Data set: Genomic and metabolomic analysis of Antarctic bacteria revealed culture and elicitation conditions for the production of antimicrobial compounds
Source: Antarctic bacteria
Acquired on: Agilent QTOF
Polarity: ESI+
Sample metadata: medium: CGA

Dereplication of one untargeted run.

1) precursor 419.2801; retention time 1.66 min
mz[55.0550]=765 (C4H7+)
mz[67.0545]=510 (C5H7+)
mz[77.0402]=250
mz[79.0546]=890 (C6H7+)
mz[81.0703]=537 (C6H9+)
mz[91.0541]=986 (C7H7+)
mz[93.0695]=429 (C7H9+)
mz[95.0842]=248 (C7H11+)
mz[105.0692]=1000 (C8H9+)
mz[109.0631]=265 (C7H9O+)
mz[117.0689]=377 (C9H9+)
mz[119.0844]=377 (C9H11+)
mz[128.0613]=534
mz[129.0694]=296 (C10H9+)
mz[131.0847]=417 (C10H11+)
mz[133.1007]=264 (C10H13+)
mz[143.0856]=340 (C11H11+)
mz[155.0825]=323
Call: Ion C25H39O5+, likely [M+H]+ of C25H38O5; structure open. Estimated probability 1.00.
Chance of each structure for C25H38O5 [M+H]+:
- Simvastatin, CCC(C)(C)C(=O)OC1CC(C)C=C2C=CC(C)C(CCC3CC(O)CC(=O)O3)C21: 46%
- something else: 54%

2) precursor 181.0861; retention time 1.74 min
mz[50.0145]=365
mz[51.0232]=1000 (C4H3+ (loss of C6H10O3))
mz[52.0308]=214
mz[53.0034]=181 (C3HO+ (loss of C7H12O2))
mz[53.0377]=124 (C4H5+ (loss of C6H8O3))
mz[63.0226]=781 (C5H3+ (loss of C5H10O3))
mz[65.0391]=450 (C5H5+ (loss of C5H8O3))
mz[66.0437]=212
mz[75.0246]=184
mz[77.0384]=648 (C6H5+ (loss of C4H8O3))
mz[80.0506]=382
mz[86.0149]=150
mz[88.0308]=111
mz[102.0464]=285
mz[103.0345]=116
mz[115.0544]=211 (C9H7+ (loss of CH6O3))
mz[127.0540]=106 (C10H7+ (loss of 3 H2O))
mz[154.0628]=107
Call: Ion C10H13O3+, likely [M+H]+ of C10H12O3; structure open. Estimated probability 0.97.
Chance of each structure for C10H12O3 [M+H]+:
- Anisyl acetate, COc1ccc(COC(C)=O)cc1: 14%
- something else: 86%

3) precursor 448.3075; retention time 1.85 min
mz[55.0547]=634 (C4H7+)
mz[67.0550]=555 (C5H7+)
mz[69.0709]=191 (C5H9+)
mz[79.0536]=587 (C6H7+)
mz[81.0700]=620 (C6H9+)
mz[91.0533]=501 (C7H7+)
mz[93.0703]=248 (C7H9+)
mz[95.0851]=660 (C7H11+)
mz[105.0697]=604 (C8H9+)
mz[107.0842]=254 (C8H11+)
mz[119.0853]=802 (C9H11+)
mz[128.0612]=243
mz[142.0765]=185
mz[145.1003]=1000 (C11H13+)
mz[147.1191]=201
mz[155.0851]=212 (C12H11+)
mz[169.0976]=199
mz[185.1340]=185
Call: Ion formula C26H42NO5+; adduct and structure open. Class: Steroids and steroid derivatives. Estimated probability 1.00.

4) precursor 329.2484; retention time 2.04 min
mz[55.0546]=775 (C4H7+)
mz[67.0533]=397 (C5H7+)
mz[77.0386]=883 (C6H5+)
mz[79.0547]=539 (C6H7+)
mz[81.0696]=392 (C6H9+)
mz[91.0542]=811 (C7H7+)
mz[92.0565]=239
mz[93.0685]=228 (C7H9+)
mz[105.0693]=1000 (C8H9+)
mz[115.0536]=323 (C9H7+)
mz[116.0607]=199
mz[117.0696]=209 (C9H9+)
mz[127.0538]=213 (C10H7+)
mz[128.0616]=549
mz[129.0680]=178 (C10H9+)
mz[133.1018]=190 (C10H13+ (loss of C12H20O2))
mz[144.0929]=281
mz[155.0860]=197 (C12H11+ (loss of C10H22O2))
Call: Ion formula C22H33O2+; adduct and structure open. Estimated probability 1.00.
